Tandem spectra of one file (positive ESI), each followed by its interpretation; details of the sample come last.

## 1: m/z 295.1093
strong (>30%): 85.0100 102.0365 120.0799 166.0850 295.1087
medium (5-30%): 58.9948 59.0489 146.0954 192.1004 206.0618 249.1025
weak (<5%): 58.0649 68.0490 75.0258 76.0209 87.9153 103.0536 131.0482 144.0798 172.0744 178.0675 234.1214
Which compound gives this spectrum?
Fragments: 120.0799 C8H10N+, 102.0365 C4H8NS+, 85.0100 C4H5S+. C14H19N2O3S+; most likely C14H18N2O3S as [M+H]+. No structure assigned. Class: Carboxylic acids and derivatives. RT = 277 s.
Chance of each structure for C14H18N2O3S [M+H]+: CC1NC(C(=O)NC(Cc2ccccc2)C(=O)O)CS1 0.20; none of these 0.80

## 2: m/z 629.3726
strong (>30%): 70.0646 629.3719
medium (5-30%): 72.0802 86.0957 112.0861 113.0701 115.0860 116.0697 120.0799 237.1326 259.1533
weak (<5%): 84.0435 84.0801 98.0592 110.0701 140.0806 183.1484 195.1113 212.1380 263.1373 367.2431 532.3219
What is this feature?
Fragment formulas: 113.0701 C5H9N2O+, 86.0957 C5H12N+, 70.0646 C4H8N+. C31H49N8O6+; most likely C31H48N8O6 as [M+H]+. No structure assigned. Class: Polypeptides. RT = 251 s.
Chance of each structure for C31H48N8O6 [M+H]+: CC(C)CC(N)C(=O)N1CCCC1C(=O)NC(CCCNC(=N)N)C(=O)NC(Cc1ccccc1)C(=O)N1CCCC1C(=O)O (in silico) 0.09; CCC(C)C(N)C(=O)N1CCCC1C(=O)NC(CCCNC(=N)N)C(=O)NC(Cc1ccccc1)C(=O)N1CCCC1C(=O)O (in silico) 0.04; none of these 0.87

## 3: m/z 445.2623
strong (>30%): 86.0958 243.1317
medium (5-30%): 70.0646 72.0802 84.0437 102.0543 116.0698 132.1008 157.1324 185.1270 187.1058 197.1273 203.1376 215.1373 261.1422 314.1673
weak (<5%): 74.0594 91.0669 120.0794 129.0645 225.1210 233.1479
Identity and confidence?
C20H37N4O7+; most likely C20H36N4O7 as [M+H]+. No structure assigned. Class: Polypeptides. RT = 257 s

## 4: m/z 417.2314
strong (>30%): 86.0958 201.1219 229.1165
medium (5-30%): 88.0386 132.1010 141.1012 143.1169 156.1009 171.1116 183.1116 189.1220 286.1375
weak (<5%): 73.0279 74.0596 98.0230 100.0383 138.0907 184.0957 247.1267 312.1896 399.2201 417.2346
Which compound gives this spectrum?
Fragments: 201.1219 C9H17N2O3+, 86.0958 C5H12N+. C18H33N4O7+; most likely C18H32N4O7 as [M+H]+. No structure assigned. RT = 254 s

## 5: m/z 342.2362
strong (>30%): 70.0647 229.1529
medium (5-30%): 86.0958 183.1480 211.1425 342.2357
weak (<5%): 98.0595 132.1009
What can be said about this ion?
Assigned ions: 229.1529 C11H21N2O3+, 211.1425 C11H19N2O2+, 86.0958 C5H12N+, 70.0647 C4H8N+. [M+H]+, C17H31N3O4, CCC(C)C(N)C(=O)N1CCCC1C(=O)NC(C(=O)O)C(C)CC, diprotin A [level 2] No standard was run, so an isomer is possible. Compound class: Organic acids and derivatives / Carboxylic acids and derivatives. RT = 253 s

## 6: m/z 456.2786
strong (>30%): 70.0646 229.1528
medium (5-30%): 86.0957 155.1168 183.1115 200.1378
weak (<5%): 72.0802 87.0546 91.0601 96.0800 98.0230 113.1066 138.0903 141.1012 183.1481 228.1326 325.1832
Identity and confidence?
Fragment formulas: 229.1528 C11H21N2O3+, 70.0646 C4H8N+. Composition C21H38N5O6+; not identified further. RT = 258 s

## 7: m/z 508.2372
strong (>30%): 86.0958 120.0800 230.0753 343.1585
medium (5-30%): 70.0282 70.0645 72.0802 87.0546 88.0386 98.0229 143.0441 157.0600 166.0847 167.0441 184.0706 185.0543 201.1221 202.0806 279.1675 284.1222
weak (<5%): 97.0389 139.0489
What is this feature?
Peaks explained: 343.1585 C14H23N4O6+, 230.0753 C8H12N3O5+, 120.0800 C8H10N+, 86.0958 C5H12N+. C23H34N5O8+; most likely C23H33N5O8 as [M+H]+. No structure assigned. Class: Polypeptides. RT = 254 s.
Chance of each structure for C23H33N5O8 [M+H]+: CCC(C)C(NC(=O)C(CC(=O)O)NC(=O)C(N)CC(N)=O)C(=O)NC(Cc1ccccc1)C(=O)O (in silico) 0.08; CC(C)CC(NC(=O)C(CC(=O)O)NC(=O)C(N)CC(N)=O)C(=O)NC(Cc1ccccc1)C(=O)O (in silico) 0.04; none of these 0.88

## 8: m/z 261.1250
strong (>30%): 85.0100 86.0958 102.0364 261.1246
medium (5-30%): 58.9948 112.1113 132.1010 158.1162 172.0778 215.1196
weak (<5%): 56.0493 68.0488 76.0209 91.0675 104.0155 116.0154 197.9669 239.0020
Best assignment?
Peaks explained: 132.1010 C6H14NO2+, 102.0364 C4H8NS+, 86.0958 C5H12N+, 85.0100 C4H5S+. C11H21N2O3S+; most likely C11H20N2O3S as [M+H]+. No structure assigned. Class: Carboxylic acids and derivatives. RT = 261 s

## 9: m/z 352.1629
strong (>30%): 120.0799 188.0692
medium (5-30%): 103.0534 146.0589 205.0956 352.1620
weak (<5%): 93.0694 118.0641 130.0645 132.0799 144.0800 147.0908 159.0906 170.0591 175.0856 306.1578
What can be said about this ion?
Diagnostic: 120.0799 phenylalanine immonium. [M+H]+, C20H21N3O3, NC(Cc1ccccc1)C(=O)NC(Cc1c[nH]c2ccccc12)C(=O)O, H-phe-trp-oh [level 2]. (Organic acids and derivatives > Carboxylic acids and derivatives). RT = 255 s

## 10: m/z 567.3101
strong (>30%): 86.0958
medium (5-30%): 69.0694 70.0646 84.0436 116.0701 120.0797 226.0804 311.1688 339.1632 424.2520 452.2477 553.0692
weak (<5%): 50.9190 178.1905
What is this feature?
Assigned ions: 452.2477 C21H34N5O6+, 339.1632 C15H23N4O5+, 86.0958 C5H12N+, 70.0646 C4H8N+. C26H43N6O8+; most likely C26H42N6O8 as [M+H]+. No structure assigned. Class: Polypeptides. RT = 274 s.
Chance of each structure for C26H42N6O8 [M+H]+: CCC(C)C(NC(=O)C(CC(N)=O)NC(=O)C1CCC(=O)N1)C(=O)NC(C(=O)N1CCCC1C(=O)O)C(C)CC (in silico) 0.14; none of these 0.86

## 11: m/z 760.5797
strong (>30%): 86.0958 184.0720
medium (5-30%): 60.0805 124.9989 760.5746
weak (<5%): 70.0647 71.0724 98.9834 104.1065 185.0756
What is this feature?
Assigned ions: 184.0720 C5H15NO4P+, 124.9989 C2H6O4P+, 86.0958 C5H12N+. [M+H]+ of PC 34:1, C42H82NO8P (rule-based lipid annotation). RT = 276 s

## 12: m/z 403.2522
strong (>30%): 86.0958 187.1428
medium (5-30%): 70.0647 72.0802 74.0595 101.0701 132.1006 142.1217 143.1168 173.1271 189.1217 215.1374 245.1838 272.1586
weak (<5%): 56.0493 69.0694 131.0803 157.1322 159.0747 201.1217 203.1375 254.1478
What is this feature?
Assigned ions: 215.1374 C10H19N2O3+, 187.1428 C9H19N2O2+, 86.0958 C5H12N+, 74.0595 C3H8NO+. C18H35N4O6+; most likely C18H34N4O6 as [M+H]+. No structure assigned. Class: Polypeptides. RT = 250 s

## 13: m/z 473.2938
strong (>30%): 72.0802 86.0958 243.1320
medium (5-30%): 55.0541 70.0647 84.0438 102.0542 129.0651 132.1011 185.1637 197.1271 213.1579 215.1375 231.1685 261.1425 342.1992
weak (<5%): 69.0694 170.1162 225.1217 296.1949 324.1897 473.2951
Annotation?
Main product ions: 243.1320 C11H19N2O4+, 86.0958 C5H12N+, 72.0802 C4H10N+. C22H41N4O7+; most likely C22H40N4O7 as [M+H]+. No structure assigned. RT = 263 s

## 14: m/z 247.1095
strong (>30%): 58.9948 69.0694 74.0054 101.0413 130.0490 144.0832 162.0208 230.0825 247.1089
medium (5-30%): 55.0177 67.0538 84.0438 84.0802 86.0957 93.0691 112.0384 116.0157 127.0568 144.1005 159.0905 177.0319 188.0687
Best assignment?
Assigned ions: 144.0832 C7H14NS+, 130.0490 C5H8NO3+, 101.0413 C5H9S+. Composition C10H19N2O3S+; not identified further. RT = 259 s

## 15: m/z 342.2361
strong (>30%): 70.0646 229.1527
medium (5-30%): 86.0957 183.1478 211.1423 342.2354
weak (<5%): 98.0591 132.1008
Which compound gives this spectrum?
Diagnostic: 70.0646 pyrrolinium (proline/pyrrolidine immonium). Neutral formula C17H31N3O4 ([M+H]+); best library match diprotin A, SMILES CCC(C)C(N)C(=O)N1CCCC1C(=O)NC(C(=O)O)C(C)CC. Stereochemistry is not determined. Belongs to Carboxylic acids and derivatives. RT = 249 s

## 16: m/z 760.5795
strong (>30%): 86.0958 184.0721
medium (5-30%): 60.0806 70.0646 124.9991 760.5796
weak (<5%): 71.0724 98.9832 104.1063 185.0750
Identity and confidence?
Lipid: PC 34:1 (C42H82NO8P, [M+H]+). RT = 270 s

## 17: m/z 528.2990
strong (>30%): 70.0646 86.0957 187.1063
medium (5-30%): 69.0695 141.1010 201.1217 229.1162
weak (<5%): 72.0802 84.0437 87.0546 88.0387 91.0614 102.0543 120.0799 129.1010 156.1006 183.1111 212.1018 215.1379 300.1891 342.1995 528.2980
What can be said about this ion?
Main product ions: 201.1217 C9H17N2O3+, 187.1063 C8H15N2O3+, 86.0957 C5H12N+, 70.0646 C4H8N+. Composition C24H42N5O8+; not identified further. Class: Polypeptides. RT = 249 s

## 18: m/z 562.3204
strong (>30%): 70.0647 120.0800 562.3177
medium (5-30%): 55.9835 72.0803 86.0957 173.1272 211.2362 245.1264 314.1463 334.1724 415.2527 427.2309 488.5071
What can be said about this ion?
Fragment formulas: 120.0800 C8H10N+, 86.0957 C5H12N+, 72.0803 C4H10N+, 70.0647 C4H8N+. C28H44N5O7+; most likely C28H43N5O7 as [M+H]+. No structure assigned. RT = 276 s.
Chance of each structure for C28H43N5O7 [M+H]+: CCC(C)C(NC(=O)C(CO)NC(=O)C1CCCN1C(=O)C(N)Cc1ccccc1)C(=O)NC(C(=O)O)C(C)C (in silico) 0.19; none of these 0.81

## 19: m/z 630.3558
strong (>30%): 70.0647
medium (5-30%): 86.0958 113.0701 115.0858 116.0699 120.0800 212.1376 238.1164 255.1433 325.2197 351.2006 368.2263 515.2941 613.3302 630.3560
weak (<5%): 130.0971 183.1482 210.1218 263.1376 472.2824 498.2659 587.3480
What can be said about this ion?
C31H48N7O7+; most likely C31H47N7O7 as [M+H]+. No structure assigned. Class: Polypeptides. RT = 267 s

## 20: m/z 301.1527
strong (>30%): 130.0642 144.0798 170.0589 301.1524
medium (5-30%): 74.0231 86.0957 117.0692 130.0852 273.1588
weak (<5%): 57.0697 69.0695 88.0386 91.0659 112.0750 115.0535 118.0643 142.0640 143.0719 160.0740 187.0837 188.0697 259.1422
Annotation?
Peaks explained: 144.0798 C10H10N+, 130.0642 C9H8N+. Composition C17H21N2O3+; not identified further. RT = 256 s

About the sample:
Source: Homo sapiens
Instrument: Q Exactive
Treatment: before Trikafta
Clinical group: cystic fibrosis
Study: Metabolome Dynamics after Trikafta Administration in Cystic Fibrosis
Tags: Cystic fibrosis, TRIKAFTA
MassIVE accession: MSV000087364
